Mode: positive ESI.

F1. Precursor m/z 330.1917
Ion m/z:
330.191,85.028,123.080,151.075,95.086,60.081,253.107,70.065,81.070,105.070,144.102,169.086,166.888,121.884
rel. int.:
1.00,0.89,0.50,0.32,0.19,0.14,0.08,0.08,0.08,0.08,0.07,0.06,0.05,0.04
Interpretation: CAR 9:2;O2, C16H27NO6, [M+H]+; acylcarnitine by its class-specific fragments. It comes off at 221 s.
Fragment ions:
  330.191: precursor
  253.107: C13H17O5+ (C3H11NO lost)
  169.086: C9H13O3+ (C7H15NO3 lost)
  151.075: C9H11O2+ (C7H17NO4 lost)
  144.102: C7H14NO2+ (C9H14O4 lost)
  123.080: C8H11O+
  105.070: C8H9+
  95.086: C7H11+
  85.028: C4H5O2+
  81.070: C6H9+
  70.065: C4H8N+
  60.081: C3H10N+

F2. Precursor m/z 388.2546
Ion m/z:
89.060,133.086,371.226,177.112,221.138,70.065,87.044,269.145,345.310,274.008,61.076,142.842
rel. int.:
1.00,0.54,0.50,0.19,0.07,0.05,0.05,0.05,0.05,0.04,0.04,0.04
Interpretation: Octaethylene glycol, OCCOCCOCCOCCOCCOCCOCCOCCO; C16H34O9, [M+NH4]+. No standard was run. It comes off at 234 s.
Possible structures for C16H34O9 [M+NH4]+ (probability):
  Octaethylene glycol, OCCOCCOCCOCCOCCOCCOCCOCCO: 0.90
  other: 0.10
Fragment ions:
  177.112: C8H17O4+ (*CCOCCOCCOCCO)
  133.086: C6H13O3+ (*CCOCCOCCO)
  89.060: C4H9O2+ (*CCOCCO)
  87.044: C4H7O2+

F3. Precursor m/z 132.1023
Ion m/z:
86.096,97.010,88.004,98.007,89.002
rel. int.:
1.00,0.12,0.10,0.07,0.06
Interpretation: Likely formula C6H13NO2 ([M+H]+, ion C6H14NO2+). It comes off at 241 s.
Possible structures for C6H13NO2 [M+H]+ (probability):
  Leucine, CC(C)CC(N)C(=O)O: 0.13
  Isoleucine, CCC(C)C(N)C(=O)O: 0.06
  Norleucine, CCCCC(N)C(=O)O: 0.04
  other: 0.77
Fragment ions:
  86.096: C5H12N+ (CH2O2 lost)

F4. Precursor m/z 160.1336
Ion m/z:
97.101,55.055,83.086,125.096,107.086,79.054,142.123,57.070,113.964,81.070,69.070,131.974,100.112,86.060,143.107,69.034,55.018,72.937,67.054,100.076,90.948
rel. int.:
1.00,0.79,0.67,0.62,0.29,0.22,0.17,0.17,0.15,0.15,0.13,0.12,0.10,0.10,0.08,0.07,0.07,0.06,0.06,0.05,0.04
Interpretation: The ion is C8H18NO2+. It comes off at 215 s.
Fragment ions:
  143.107: C8H15O2+ (NH3 lost)
  142.123: C8H16NO+ (H2O lost)
  125.096: C8H13O+ (H2O + NH3 lost)
  107.086: C8H11+ (2 H2O + NH3 lost)
  100.112: C6H14N+ (C2H4O2 lost)
  100.076: C5H10NO+ (C3H8O lost)
  97.101: C7H13+ (CH5NO2 lost)
  86.060: C4H8NO+ (C4H10O lost)
  83.086: C6H11+ (C2H7NO2 lost)
  81.070: C6H9+ (C2H9NO2 lost)
  79.054: C6H7+ (C2H11NO2 lost)
  69.070: C5H9+ (C3H9NO2 lost)
  69.034: C4H5O+ (C4H13NO lost)
  67.054: C5H7+ (C3H11NO2 lost)
  57.070: C4H9+ (C4H9NO2 lost)
  55.055: C4H7+ (C4H11NO2 lost)
  55.018: C3H3O+ (C5H15NO lost)

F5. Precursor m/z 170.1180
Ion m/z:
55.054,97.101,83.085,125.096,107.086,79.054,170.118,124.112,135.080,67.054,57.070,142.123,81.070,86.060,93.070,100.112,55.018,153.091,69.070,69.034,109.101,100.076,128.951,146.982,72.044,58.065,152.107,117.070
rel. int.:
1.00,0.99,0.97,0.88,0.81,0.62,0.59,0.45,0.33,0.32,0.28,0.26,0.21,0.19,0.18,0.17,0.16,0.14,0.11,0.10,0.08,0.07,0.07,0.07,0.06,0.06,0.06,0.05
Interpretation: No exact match. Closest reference: Azelaic acid, O=C(O)CCCCCCCC(=O)O ([M+H-H2O]+ 171.1016), shifted by -0.9840 (+HN -O). That gives C9H16NO2+. The link is tentative. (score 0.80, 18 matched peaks). It comes off at 238 s.
Fragment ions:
  170.118: precursor
  135.080: C9H11O+ (H2O + NH3 lost)
  125.096: C8H13O+ (CH3NO lost)
  124.112: C8H14N+ (CH2O2 lost)
  107.086: C8H11+ (CH5NO2 lost)
  100.112: C6H14N+ (C3H2O2 lost)
  97.101: C7H13+ (C2H3NO2 lost)
  93.070: C7H9+ (C2H7NO2 lost)
  86.060: C4H8NO+ (C5H8O lost)
  83.085: C6H11+ (C3H5NO2 lost)
  81.070: C6H9+ (C3H7NO2 lost)
  79.054: C6H7+ (C3H9NO2 lost)
  72.044: C3H6NO+ (C6H10O lost)
  69.070: C5H9+ (C4H7NO2 lost)
  69.034: C4H5O+ (C5H11NO lost)
  67.054: C5H7+ (C4H9NO2 lost)
  58.065: C3H8N+ (C6H8O2 lost)
  55.054: C4H7+ (C5H9NO2 lost)
  55.018: C3H3O+ (C6H13NO lost)

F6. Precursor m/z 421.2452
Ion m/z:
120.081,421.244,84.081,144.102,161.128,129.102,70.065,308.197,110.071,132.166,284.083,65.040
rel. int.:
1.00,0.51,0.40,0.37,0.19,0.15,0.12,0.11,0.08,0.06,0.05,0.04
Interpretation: Likely formula C21H32N4O5 ([M+H]+, ion C21H33N4O5+). Likely class: Polypeptides. It comes off at 235 s.
Possible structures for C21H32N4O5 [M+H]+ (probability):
  COC(=O)C(CCCCN)NC(=O)C(Cc1ccccc1)NC(=O)C(C)NC(C)=O (in silico): 0.22
  other: 0.78
Fragment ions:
  421.244: precursor
  308.197: C16H26N3O3+ (C5H7NO2 lost)
  161.128: C7H17N2O2+
  144.102: C7H14NO2+
  110.071: C5H8N3+
  84.081: C5H10N+
  70.065: C4H8N+

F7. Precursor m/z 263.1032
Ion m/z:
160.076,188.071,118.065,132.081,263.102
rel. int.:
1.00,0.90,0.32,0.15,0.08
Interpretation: Likely formula C13H14N2O4 ([M+H]+, ion C13H15N2O4+). It comes off at 229 s.
Possible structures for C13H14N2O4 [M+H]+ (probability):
  O=C(O)CNC(=O)CN1C(=O)CCc2ccccc21: 0.46
  other: 0.54
Fragment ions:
  263.102: precursor
  188.071: C11H10NO2+ (C2H5NO2 lost)
  160.076: C10H10NO+ (C3H5NO3 lost)
  132.081: C9H10N+ (C4H5NO4 lost)
  118.065: C8H8N+ (C5H7NO4 lost)

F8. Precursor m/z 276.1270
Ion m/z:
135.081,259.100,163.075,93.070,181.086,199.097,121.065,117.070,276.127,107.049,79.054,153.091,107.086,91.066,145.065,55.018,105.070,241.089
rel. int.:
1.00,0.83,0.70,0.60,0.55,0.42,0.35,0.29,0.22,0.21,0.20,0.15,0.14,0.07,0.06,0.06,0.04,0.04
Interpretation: Likely formula C12H18O4S ([M+NH4]+, ion C12H22NO4S+). It comes off at 222 s.
Fragment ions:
  276.127: precursor
  259.100: C12H19O4S+ (NH3 lost)
  241.089: C12H17O3S+ (H2O + NH3 lost)
  199.097: C10H15O4+ (C2H7NS lost)
  181.086: C10H13O3+ (C2H9NOS lost)
  163.075: C10H11O2+ (C2H11NO2S lost)
  153.091: C9H13O2+ (C3H9NO2S lost)
  145.065: C10H9O+ (C2H13NO3S lost)
  135.081: C9H11O+ (C3H11NO3S lost)
  121.065: C8H9O+ (C4H13NO3S lost)
  117.070: C9H9+ (C3H13NO4S lost)
  107.086: C8H11+ (C4H11NO4S lost)
  107.049: C7H7O+ (C5H15NO3S lost)
  105.070: C8H9+ (C4H13NO4S lost)
  93.070: C7H9+ (C5H13NO4S lost)
  79.054: C6H7+ (C6H15NO4S lost)
  55.018: C3H3O+

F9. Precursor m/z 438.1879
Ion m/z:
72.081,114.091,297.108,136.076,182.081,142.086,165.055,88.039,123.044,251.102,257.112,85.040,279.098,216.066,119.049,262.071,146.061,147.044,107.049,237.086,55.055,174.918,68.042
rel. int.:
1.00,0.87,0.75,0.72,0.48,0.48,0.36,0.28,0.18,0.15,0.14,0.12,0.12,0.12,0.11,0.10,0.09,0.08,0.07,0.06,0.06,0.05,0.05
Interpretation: Likely formula C20H27N3O8 ([M+H]+, ion C20H28N3O8+). Likely class: Polypeptides. It comes off at 237 s.
Possible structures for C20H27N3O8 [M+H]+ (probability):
  CC(=O)NC(C(=O)NC(CC(=O)O)C(=O)NC(Cc1ccc(O)cc1)C(=O)O)C(C)C (in silico): 0.22
  other: 0.78
Fragment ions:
  297.108: C13H17N2O6+ (C7H11NO2 lost)
  279.098: C13H15N2O5+ (C7H13NO3 lost)
  262.071: C13H12NO5+ (C7H16N2O3 lost)
  251.102: C12H15N2O4+ (C8H13NO4 lost)
  216.066: C12H10NO3+
  182.081: C9H12NO3+
  165.055: C9H9O3+
  147.044: C9H7O2+
  146.061: C9H8NO+
  142.086: C7H12NO2+
  136.076: C8H10NO+
  123.044: C7H7O2+
  119.049: C8H7O+
  114.091: C6H12NO+
  107.049: C7H7O+
  88.039: C3H6NO2+
  85.040: C3H5N2O+
  72.081: C4H10N+
  55.055: C4H7+

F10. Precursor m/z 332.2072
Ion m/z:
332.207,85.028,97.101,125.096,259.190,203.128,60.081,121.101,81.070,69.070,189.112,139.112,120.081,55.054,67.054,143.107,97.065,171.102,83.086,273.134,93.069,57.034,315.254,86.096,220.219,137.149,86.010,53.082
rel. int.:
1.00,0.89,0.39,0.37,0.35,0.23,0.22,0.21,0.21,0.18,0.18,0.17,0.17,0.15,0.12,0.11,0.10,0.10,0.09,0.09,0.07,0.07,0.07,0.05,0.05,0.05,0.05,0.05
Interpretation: acylcarnitine; CAR 9:1;O2; C16H29NO6; [M+H]+. It comes off at 234 s.
Fragment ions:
  332.207: precursor
  273.134: C13H21O6+ (C3H9N lost)
  259.190: C14H27O4+ (C2H3NO2 lost)
  203.128: C10H19O4+ (C6H11NO2 lost)
  189.112: C9H17O4+ (C7H13NO2 lost)
  171.102: C9H15O3+ (C7H15NO3 lost)
  143.107: C8H15O2+ (C8H15NO4 lost)
  139.112: C9H15O+ (C7H15NO5 lost)
  125.096: C8H13O+
  121.101: C9H13+
  97.101: C7H13+
  97.065: C6H9O+
  93.069: C7H9+
  86.096: C5H12N+
  85.028: C4H5O2+
  83.086: C6H11+
  81.070: C6H9+
  69.070: C5H9+
  67.054: C5H7+
  60.081: C3H10N+
  57.034: C3H5O+
  55.054: C4H7+

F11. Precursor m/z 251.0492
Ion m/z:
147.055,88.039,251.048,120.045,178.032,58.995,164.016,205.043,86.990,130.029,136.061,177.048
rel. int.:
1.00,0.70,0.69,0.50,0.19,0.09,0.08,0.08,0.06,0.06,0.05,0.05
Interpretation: Likely formula C11H10N2O3S ([M+H]+, ion C11H11N2O3S+). It comes off at 207 s.
Possible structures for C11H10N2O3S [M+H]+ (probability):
  O=C(O)C1CSC2(N1)C(=O)Nc1ccccc12: 0.26
  O=C(O)C1CSC2Nc3ccccc3C(=O)N21 (in silico): 0.09
  other: 0.65
Fragment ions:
  251.048: precursor
  205.043: C10H9N2OS+ (CH2O2 lost)
  178.032: C9H8NOS+ (C2H3NO2 lost)
  177.048: C9H9N2S+ (C2H2O3 lost)
  164.016: C8H6NOS+ (C3H5NO2 lost)
  147.055: C8H7N2O+ (C3H4O2S lost)
  120.045: C7H6NO+ (C4H5NO2S lost)
  88.039: C3H6NO2+ (C8H5NOS lost)
  86.990: C3H3OS+ (C8H8N2O2 lost)
  58.995: C2H3S+ (C9H8N2O3 lost)

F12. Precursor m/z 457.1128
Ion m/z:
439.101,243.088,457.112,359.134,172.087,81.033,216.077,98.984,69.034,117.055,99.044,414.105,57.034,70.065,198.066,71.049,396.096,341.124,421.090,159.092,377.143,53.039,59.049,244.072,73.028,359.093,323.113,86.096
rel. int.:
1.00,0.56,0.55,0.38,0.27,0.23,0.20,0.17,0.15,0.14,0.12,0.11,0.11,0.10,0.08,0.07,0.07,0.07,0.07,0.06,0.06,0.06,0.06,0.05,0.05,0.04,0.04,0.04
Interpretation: Formula C17H21N4O9P, ion [M+H]+. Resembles flavin mononucleotide (Cc1cc2nc3c(=O)[nH]c(=O)nc-3n(CC(O)C(O)C(O)COP(=O)(O)O)c2cc1C) but not peak for peak; possibly an isomer. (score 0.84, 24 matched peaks). It comes off at 219 s.
Fragment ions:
  457.112: precursor
  439.101: C17H20N4O8P+ (H2O lost)
  421.090: C17H18N4O7P+ (2 H2O lost)
  414.105: C16H21N3O8P+ (HNCO lost)
  396.096: C16H19N3O7P+ (CH3NO2 lost)
  359.134: C17H19N4O5+ (H3PO4 lost)
  243.088: C12H11N4O2+
  216.077: C11H10N3O2+
  172.087: C10H10N3+
  117.055: C5H9O3+
  99.044: C5H7O2+
  98.984: H4O4P+
  81.033: C5H5O+
  71.049: C4H7O+
  70.065: C4H8N+
  69.034: C4H5O+
  59.049: C3H7O+
  57.034: C3H5O+
  53.039: C4H5+

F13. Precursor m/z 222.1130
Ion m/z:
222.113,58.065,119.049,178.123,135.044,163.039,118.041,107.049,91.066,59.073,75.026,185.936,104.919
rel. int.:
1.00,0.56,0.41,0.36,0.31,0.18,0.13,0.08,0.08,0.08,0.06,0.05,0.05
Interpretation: The ion is C12H16NO3+. It comes off at 241 s.
Fragment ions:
  222.113: precursor
  178.123: C11H16NO+ (CO2 lost)
  163.039: C9H7O3+ (C3H9N lost)
  135.044: C8H7O2+ (C4H9NO lost)
  119.049: C8H7O+ (C4H9NO2 lost)
  118.041: C8H6O+•
  107.049: C7H7O+ (C5H9NO2 lost)
  58.065: C3H8N+ (C9H8O3 lost)

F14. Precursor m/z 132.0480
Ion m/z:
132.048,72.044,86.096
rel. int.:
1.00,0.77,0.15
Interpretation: The ion is C5H10NOS+. Possibly formed in the source. It comes off at 245 s.
Fragment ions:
  132.048: precursor
  72.044: C3H6NO+ (C2H4S lost)

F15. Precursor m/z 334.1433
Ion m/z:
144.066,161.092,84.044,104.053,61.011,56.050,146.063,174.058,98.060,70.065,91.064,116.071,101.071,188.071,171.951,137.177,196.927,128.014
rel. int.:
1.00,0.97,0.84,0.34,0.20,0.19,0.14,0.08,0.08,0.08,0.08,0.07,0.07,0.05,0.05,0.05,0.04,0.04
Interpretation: Likely formula C13H23N3O5S ([M+H]+, ion C13H24N3O5S+). It comes off at 222 s.
Possible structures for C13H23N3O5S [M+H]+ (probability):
  COC(=O)C(CCC(N)=O)NC(=O)C(CCSC)NC(C)=O (in silico): 0.22
  other: 0.78
Fragment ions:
  188.071: C11H10NO2+ (C2H14N2O3S lost)
  174.058: C7H12NO2S+ (C6H12N2O3 lost)
  161.092: C6H13N2O3+ (C7H11NO2S lost)
  146.063: C6H12NOS+ (C7H12N2O4 lost)
  144.066: C6H10NO3+ (C7H14N2O2S lost)
  116.071: C5H10NO2+
  104.053: C4H10NS+
  101.071: C4H9N2O+
  98.060: C5H8NO+
  84.044: C4H6NO+
  70.065: C4H8N+
  61.011: C2H5S+
  56.050: C3H6N+

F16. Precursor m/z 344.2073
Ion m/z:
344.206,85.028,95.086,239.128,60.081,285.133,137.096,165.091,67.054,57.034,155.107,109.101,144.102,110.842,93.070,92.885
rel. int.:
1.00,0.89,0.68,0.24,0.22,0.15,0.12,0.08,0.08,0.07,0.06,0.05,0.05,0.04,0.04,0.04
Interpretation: [M+H]+ of CAR 10:2;O2, C17H29NO6 (rule-based lipid annotation). It comes off at 246 s.
Fragment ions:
  344.206: precursor
  285.133: C14H21O6+ (C3H9N lost)
  239.128: C13H19O4+ (C4H11NO2 lost)
  165.091: C10H13O2+ (C7H17NO4 lost)
  155.107: C9H15O2+ (C8H15NO4 lost)
  144.102: C7H14NO2+
  137.096: C9H13O+
  109.101: C8H13+
  95.086: C7H11+
  93.070: C7H9+
  85.028: C4H5O2+
  67.054: C5H7+
  60.081: C3H10N+
  57.034: C3H5O+

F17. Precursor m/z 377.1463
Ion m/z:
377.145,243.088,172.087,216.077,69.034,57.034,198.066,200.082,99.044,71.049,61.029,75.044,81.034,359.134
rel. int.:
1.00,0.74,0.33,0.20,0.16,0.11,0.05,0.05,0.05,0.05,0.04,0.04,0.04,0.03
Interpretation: Level 2: Riboflavin | C17H20N4O6 | [M+H]+ | Cc1cc2nc3c(=O)[nH]c(=O)nc-3n(CC(O)C(O)C(O)CO)c2cc1C. It comes off at 224 s.
Fragment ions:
  377.145: precursor
  359.134: C17H19N4O5+ (H2O lost)
  243.088: C12H11N4O2+ (*n1c2nc(=O)[nH]c(=O)c-2nc2cc(C)c(C)cc21)
  216.077: C11H10N3O2+ (C6H11NO4 lost)
  200.082: C11H10N3O+ (C6H11NO5 lost)
  198.066: C11H8N3O+ (C6H13NO5 lost)
  172.087: C10H10N3+
  99.044: C5H7O2+
  81.034: C5H5O+
  75.044: C3H7O2+
  71.049: C4H7O+
  69.034: C4H5O+
  61.029: C2H5O2+
  57.034: C3H5O+

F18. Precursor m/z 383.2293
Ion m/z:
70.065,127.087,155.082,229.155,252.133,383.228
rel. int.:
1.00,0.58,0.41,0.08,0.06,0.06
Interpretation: Likely formula C18H30N4O5 ([M+H]+, ion C18H31N4O5+). Likely class: Polypeptides. It comes off at 220 s.
Possible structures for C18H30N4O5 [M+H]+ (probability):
  CC(C)CC(NC(=O)C1CCCN1C(=O)C1CCCN1C(=O)CN)C(=O)O (in silico): 0.10
  CCC(C)C(NC(=O)C1CCCN1C(=O)C1CCCN1C(=O)CN)C(=O)O (in silico): 0.06
  other: 0.84
Fragment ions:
  383.228: precursor
  252.133: C12H18N3O3+ (C6H13NO2 lost)
  229.155: C11H21N2O3+ (C7H10N2O2 lost)
  155.082: C7H11N2O2+
  127.087: C6H11N2O+
  70.065: C4H8N+

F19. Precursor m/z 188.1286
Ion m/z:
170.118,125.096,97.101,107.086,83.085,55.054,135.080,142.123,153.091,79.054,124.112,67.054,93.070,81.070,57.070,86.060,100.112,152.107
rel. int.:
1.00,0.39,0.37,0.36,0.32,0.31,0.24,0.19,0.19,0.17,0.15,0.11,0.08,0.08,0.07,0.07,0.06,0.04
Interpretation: Level 3: related to the [M+H]+ ion of Azelaic acid, O=C(O)CCCCCCCC(=O)O, with +HN -O (-0.9840 Da). Formula C9H17NO3, [M+H]+. The scaffold is a hypothesis. It comes off at 238 s.
Fragment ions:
  170.118: C9H16NO2+ (H2O lost)
  153.091: C9H13O2+ (H2O + NH3 lost)
  152.107: C9H14NO+ (2 H2O lost)
  142.123: C8H16NO+ (CH2O2 lost)
  135.080: C9H11O+ (2 H2O + NH3 lost)
  125.096: C8H13O+ (CH5NO2 lost)
  124.112: C8H14N+ (CH2O2 + H2O lost)
  107.086: C8H11+ (CH7NO3 lost)
  100.112: C6H14N+ (C3H4O3 lost)
  97.101: C7H13+ (C2H5NO3 lost)
  93.070: C7H9+ (C2H9NO3 lost)
  86.060: C4H8NO+ (C5H10O2 lost)
  83.085: C6H11+ (C3H7NO3 lost)
  81.070: C6H9+ (C3H9NO3 lost)
  79.054: C6H7+ (C3H11NO3 lost)
  67.054: C5H7+ (C4H11NO3 lost)
  57.070: C4H9+ (C5H9NO3 lost)
  55.054: C4H7+ (C5H11NO3 lost)

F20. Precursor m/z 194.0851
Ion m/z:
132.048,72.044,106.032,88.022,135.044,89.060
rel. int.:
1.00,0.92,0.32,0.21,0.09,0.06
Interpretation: Likely formula C7H15NO3S ([M+H]+, ion C7H16NO3S+). It comes off at 243 s.
Possible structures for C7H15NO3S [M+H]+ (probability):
  CN(C)C(=S)OCCOCCO (in silico): 0.10
  CC(OCCO)SC(=O)N(C)C (in silico): 0.03
  other: 0.87
Fragment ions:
  132.048: C5H10NOS+ (C2H6O2 lost)
  106.032: C3H8NOS+ (C4H8O2 lost)
  89.060: C4H9O2+ (C3H7NOS lost)
  88.022: C3H6NS+ (C4H10O3 lost)
  72.044: C3H6NO+ (C4H10O2S lost)

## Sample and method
Species: Mus musculus
Instrument: Q Exactive
Study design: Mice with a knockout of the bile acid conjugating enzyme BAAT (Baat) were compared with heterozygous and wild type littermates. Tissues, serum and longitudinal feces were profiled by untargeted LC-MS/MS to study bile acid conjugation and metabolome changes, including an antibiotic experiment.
Material: liver
Extract: 70% methanol
Study: BAAT knockout mouse metabolome
